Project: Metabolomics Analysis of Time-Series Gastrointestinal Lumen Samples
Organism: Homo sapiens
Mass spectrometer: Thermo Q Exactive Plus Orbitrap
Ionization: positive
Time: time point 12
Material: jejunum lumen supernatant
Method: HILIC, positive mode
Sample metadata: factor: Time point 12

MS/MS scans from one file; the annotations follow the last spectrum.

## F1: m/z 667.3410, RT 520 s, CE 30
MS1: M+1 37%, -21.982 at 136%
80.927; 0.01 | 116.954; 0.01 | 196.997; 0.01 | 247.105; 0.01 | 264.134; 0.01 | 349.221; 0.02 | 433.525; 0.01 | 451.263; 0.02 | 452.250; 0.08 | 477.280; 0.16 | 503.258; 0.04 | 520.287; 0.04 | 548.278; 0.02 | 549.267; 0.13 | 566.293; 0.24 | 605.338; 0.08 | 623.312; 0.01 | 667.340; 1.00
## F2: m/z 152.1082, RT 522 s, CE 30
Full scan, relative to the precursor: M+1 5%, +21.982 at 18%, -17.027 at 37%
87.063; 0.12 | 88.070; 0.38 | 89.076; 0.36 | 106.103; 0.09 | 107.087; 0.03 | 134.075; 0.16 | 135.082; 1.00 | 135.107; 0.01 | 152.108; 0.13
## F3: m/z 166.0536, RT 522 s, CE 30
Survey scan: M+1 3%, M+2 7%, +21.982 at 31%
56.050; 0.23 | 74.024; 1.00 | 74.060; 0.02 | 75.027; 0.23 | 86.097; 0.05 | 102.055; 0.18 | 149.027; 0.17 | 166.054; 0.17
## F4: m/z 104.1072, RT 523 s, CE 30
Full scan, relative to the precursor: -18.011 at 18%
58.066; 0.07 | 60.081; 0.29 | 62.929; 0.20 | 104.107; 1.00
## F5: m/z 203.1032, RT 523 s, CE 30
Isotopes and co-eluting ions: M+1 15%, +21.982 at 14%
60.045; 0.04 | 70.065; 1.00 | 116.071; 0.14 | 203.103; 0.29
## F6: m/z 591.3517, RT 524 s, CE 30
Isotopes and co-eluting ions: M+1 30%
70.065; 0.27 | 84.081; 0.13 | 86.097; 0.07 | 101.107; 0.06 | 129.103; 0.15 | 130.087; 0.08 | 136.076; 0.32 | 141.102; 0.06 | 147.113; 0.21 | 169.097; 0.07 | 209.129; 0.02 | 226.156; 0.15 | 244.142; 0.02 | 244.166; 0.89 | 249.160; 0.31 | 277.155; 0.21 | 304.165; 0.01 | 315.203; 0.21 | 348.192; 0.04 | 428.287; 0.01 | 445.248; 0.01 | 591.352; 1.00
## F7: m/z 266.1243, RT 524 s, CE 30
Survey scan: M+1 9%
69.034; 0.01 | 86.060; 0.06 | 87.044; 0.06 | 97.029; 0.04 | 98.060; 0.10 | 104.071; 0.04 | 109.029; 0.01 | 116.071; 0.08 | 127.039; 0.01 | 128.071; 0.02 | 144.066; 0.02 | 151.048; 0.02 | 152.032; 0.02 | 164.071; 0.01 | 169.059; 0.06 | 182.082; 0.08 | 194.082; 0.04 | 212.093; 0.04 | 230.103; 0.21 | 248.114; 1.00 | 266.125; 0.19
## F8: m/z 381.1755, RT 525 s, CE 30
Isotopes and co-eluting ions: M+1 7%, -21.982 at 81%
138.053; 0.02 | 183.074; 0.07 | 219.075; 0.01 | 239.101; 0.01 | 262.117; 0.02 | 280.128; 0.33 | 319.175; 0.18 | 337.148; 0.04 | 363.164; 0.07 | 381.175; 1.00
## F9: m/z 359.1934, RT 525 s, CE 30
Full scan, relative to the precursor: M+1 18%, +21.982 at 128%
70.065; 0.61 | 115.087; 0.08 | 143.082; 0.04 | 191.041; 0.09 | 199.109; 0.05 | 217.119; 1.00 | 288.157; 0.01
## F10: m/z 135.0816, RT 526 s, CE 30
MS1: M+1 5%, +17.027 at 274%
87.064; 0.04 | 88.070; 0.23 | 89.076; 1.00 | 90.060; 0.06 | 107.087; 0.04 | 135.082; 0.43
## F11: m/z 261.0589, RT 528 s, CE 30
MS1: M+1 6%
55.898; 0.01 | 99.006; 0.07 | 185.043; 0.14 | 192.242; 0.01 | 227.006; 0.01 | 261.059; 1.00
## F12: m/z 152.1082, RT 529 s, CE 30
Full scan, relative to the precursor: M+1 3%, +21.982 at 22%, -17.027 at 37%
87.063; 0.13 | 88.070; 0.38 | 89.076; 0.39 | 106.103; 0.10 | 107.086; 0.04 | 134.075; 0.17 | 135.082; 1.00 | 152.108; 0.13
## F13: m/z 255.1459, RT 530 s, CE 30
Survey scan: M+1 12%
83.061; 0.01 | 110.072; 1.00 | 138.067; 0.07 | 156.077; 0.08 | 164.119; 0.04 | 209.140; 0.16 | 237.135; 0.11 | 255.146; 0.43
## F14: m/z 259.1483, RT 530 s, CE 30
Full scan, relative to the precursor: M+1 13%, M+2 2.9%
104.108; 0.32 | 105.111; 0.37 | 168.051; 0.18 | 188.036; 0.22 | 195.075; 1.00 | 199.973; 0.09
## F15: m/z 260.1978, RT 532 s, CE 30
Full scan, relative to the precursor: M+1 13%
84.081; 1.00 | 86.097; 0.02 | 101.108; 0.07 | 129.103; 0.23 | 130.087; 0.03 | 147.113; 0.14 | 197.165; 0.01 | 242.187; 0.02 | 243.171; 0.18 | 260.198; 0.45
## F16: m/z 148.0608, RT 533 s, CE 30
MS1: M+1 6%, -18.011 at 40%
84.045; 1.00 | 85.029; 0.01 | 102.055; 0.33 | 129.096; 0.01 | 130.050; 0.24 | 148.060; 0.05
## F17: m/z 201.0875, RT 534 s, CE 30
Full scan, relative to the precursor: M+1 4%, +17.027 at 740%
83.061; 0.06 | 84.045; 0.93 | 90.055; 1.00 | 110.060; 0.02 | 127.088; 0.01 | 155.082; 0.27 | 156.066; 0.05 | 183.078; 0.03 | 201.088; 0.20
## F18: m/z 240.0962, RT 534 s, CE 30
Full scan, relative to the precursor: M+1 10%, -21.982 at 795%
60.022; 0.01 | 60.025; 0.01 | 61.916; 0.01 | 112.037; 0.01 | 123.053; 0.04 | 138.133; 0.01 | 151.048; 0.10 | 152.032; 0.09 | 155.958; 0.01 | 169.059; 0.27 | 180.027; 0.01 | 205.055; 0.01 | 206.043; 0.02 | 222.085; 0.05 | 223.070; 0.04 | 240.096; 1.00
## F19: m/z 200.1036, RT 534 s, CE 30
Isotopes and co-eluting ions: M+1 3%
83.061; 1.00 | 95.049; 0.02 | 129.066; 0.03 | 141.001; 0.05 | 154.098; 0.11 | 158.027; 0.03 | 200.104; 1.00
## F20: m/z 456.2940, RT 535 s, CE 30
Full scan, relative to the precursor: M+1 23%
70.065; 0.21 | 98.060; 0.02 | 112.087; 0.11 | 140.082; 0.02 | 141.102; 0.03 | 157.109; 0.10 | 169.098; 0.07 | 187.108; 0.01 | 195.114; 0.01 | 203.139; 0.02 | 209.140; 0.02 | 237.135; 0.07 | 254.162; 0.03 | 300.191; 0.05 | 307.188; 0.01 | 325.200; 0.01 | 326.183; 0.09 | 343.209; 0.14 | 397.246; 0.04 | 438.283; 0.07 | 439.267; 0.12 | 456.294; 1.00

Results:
F1 (667.3410): Ion C27H48N8NaO10+, likely [M+Na]+ of C27H48N8O10; structure open. This ion alone may not settle the call.
Fragment ions: 623.312: C25H44N8NaO9+ (C2H4O lost); 667.340: precursor
F2 (152.1082): Not annotated.
F3 (166.0536): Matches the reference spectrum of Methionine sulfoxide. Formula C5H11NO3S, ion [M+H]+, structure CS(=O)CCC(N)C(=O)O. (Carboxylic acids and derivatives).
Fragment ions: 56.050: C3H6N+; 74.024: C2H4NO2+ (C3H8OS lost); 74.060: C3H8NO+ (C2H4O2S lost); 102.055: C4H8NO2+ (piece *CCC(N)C(=O)O); 149.027: C5H9O3S+ (NH3 lost); 166.054: precursor
F4 (104.1072): Composition C5H14NO+; not identified further. Likely class: Organonitrogen compounds. May be an in-source fragment.
Fragment ions: 58.066: C3H8N+ (C2H6O lost); 60.081: C3H10N+ (C2H4O lost); 104.107: precursor
F5 (203.1032): Ion C8H15N2O4+, likely [M+H]+ of C8H14N2O4; structure open. Likely class: Carboxylic acids and derivatives. Confidence 1.00.
Fragment ions: 70.065: C4H8N+; 116.071: C5H10NO2+ (C3H5NO2 lost); 203.103: precursor
F6 (591.3517): Ion C29H47N6O7+, likely [M+H]+ of C29H46N6O7; structure open. Likely class: Polypeptides.
Fragment ions: 70.065: C4H8N+; 84.081: C5H10N+; 86.097: C5H12N+; 101.107: C5H13N2+; 129.103: C6H13N2O+; 130.087: C6H12NO2+; 136.076: C8H10NO+; 141.102: C7H13N2O+; 147.113: C6H15N2O2+; 169.097: C8H13N2O2+; 226.156: C11H20N3O2+; 244.166: C11H22N3O3+; 249.160: C14H21N2O2+; 277.155: C15H21N2O3+; 315.203: C14H27N4O4+; 348.192: C18H26N3O4+; 591.352: precursor
F7 (266.1243): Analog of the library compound (O=CC(NCC(O)CO)C(O)C(O)C(O)CO); mass difference +12.0000, +C. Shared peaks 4, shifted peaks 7. That gives C10H19NO7 ([M+H]+). The link is tentative.
Fragment ions: 86.060: C4H8NO+; 97.029: C5H5O2+; 98.060: C5H8NO+; 104.071: C4H10NO2+; 109.029: C6H5O2+; 116.071: C5H10NO2+; 127.039: C6H7O3+; 128.071: C6H10NO2+; 144.066: C6H10NO3+; 164.071: C9H10NO2+; 182.082: C9H12NO3+ (CH8O4 lost); 194.082: C10H12NO3+ (H8O4 lost); 212.093: C10H14NO4+ (3 H2O lost); 230.103: C10H16NO5+ (2 H2O lost); 248.114: C10H18NO6+ (H2O lost); 266.125: precursor
F8 (381.1755): Ion C15H26N4NaO6+, likely [M+Na]+ of C15H26N4O6; structure open. Confidence 0.99.
Possible structures for C15H26N4O6 [M+Na]+ (probability): CC(N)C(=O)NC(C)C(=O)N1CCCC1C(=O)NC(C(=O)O)C(C)O (in silico) (16%); not listed (84%)
Fragment ions: 138.053: C5H9NNaO2+; 183.074: C6H12N2NaO3+; 262.117: C11H17N3NaO3+; 280.128: C11H19N3NaO4+; 319.175: C14H24N4NaO3+ (CH2O3 lost); 363.164: C15H24N4NaO5+ (H2O lost); 381.175: precursor
F9 (359.1934): Ion C15H27N4O6+, likely [M+H]+ of C15H26N4O6; structure open. Likely class: Polypeptides.
Possible structures for C15H26N4O6 [M+H]+ (probability): CC(N)C(=O)NC(C)C(=O)N1CCCC1C(=O)NC(C(=O)O)C(C)O (in silico) (20%); not listed (80%)
Fragment ions: 70.065: C4H8N+; 115.087: C5H11N2O+; 143.082: C6H11N2O2+; 191.041: C4H7N4O5+; 199.109: C9H15N2O3+; 217.119: C9H17N2O4+
F10 (135.0816): Unassigned.
F11 (261.0589): Composition C8H14NaO8+; not identified further.
Possible structures for C8H14O8 [M+Na]+ (probability): O=C(O)COC1OC(CO)C(O)C(O)C1O (30%); O=C(CO)OC1OC(CO)C(O)C(O)C1O (in silico) (5%); COC(=O)OC1OC(CO)C(O)C(O)C1O (5%); not listed (60%)
Fragment ions: 99.006: C2H4NaO3+; 185.043: C6H10NaO5+ (C2H4O3 lost); 261.059: precursor
F12 (152.1082): Unassigned.
F13 (255.1459): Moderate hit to histidyl-dl-valine, NC(Cc1c[nH]cn1)C(=O)NC(C(=O)O)C(C)C; C11H18N4O3 as [M+H]+. The formula is firmer than the structure. Class: Organic acids and derivatives / Carboxylic acids and derivatives.
Fragment ions: 83.061: C4H7N2+; 110.072: C5H8N3+; 138.067: C6H8N3O+; 156.077: C6H10N3O2+ (C5H9NO lost); 164.119: C9H14N3+ (C2H5NO3 lost); 209.140: C10H17N4O+ (CH2O2 lost); 237.135: C11H17N4O2+ (H2O lost); 255.146: precursor
F14 (259.1483): No confident match or formula.
F15 (260.1978): Putatively H-Lys-Leu-OH (C12H25N3O3, [M+H]+): CC(C)CC(NC(=O)C(N)CCCCN)C(=O)O A positional isomer or stereoisomer could give the same spectrum. Belongs to Organic acids and derivatives / Carboxylic acids and derivatives.
Fragment ions: 84.081: C5H10N+; 86.097: C5H12N+; 101.108: C5H13N2+; 129.103: C6H13N2O+; 130.087: C6H12NO2+; 147.113: C6H15N2O2+; 197.165: C11H21N2O+ (CH5NO2 lost); 242.187: C12H24N3O2+ (H2O lost); 243.171: C12H23N2O3+ (NH3 lost); 260.198: precursor
F16 (148.0608): Composition C5H10NO4+; not identified further. Likely class: Carboxylic acids and derivatives. May be an in-source fragment.
Fragment ions: 84.045: C4H6NO+ (CH2O2 + H2O lost); 102.055: C4H8NO2+ (CH2O2 lost); 130.050: C5H8NO3+ (H2O lost); 148.060: precursor
F17 (201.0875): Composition C8H13N2O4+; not identified further. Likely class: Carboxylic acids and derivatives.
Fragment ions: 83.061: C4H7N2+; 84.045: C4H6NO+; 90.055: C3H8NO2+; 155.082: C7H11N2O2+ (CH2O2 lost); 156.066: C7H10NO3+ (CH3NO lost); 201.088: precursor
F18 (240.0962): Alanyl-l-glutamine, CC(N)C(=O)NC(CCC(N)=O)C(=O)O or a close isomer (C8H15N3O4, [M+Na]+). Likely class: Carboxylic acids and derivatives.
Possible structures for C8H15N3O4 [M+Na]+ (probability): Alanyl-l-glutamine, CC(N)C(=O)NC(CCC(N)=O)C(=O)O (97%); not listed (3%)
Fragment ions: 123.053: C4H8N2NaO+; 151.048: C5H8N2NaO2+ (C3H7NO2 lost); 152.032: C5H7NNaO3+ (C3H8N2O lost); 169.059: C5H10N2NaO3+ (C3H5NO lost); 222.085: C8H13N3NaO3+ (H2O lost); 223.070: C8H12N2NaO4+ (NH3 lost); 240.096: precursor
F19 (200.1036): Composition C8H14N3O3+; not identified further. Likely class: Carboxylic acids and derivatives.
Fragment ions: 83.061: C4H7N2+; 154.098: C7H12N3O+ (CH2O2 lost); 200.104: precursor
F20 (456.2940): Ion C20H38N7O5+, likely [M+H]+ of C20H37N7O5; structure open. Likely class: Polypeptides. Confidence 1.00.
Fragment ions: 70.065: C4H8N+; 98.060: C5H8NO+; 112.087: C5H10N3+; 140.082: C6H10N3O+; 141.102: C7H13N2O+; 157.109: C6H13N4O+; 169.098: C8H13N2O2+; 187.108: C8H15N2O3+; 195.114: C10H15N2O2+; 203.139: C9H19N2O3+; 237.135: C11H17N4O2+; 254.162: C11H20N5O2+; 300.191: C12H24N6O3+•; 307.188: C14H23N6O2+; 326.183: C14H24N5O4+; 343.209: C14H27N6O4+; 397.246: C19H33N4O5+ (CH5N3 lost); 438.283: C20H36N7O4+ (H2O lost); 439.267: C20H35N6O5+ (NH3 lost); 456.294: precursor
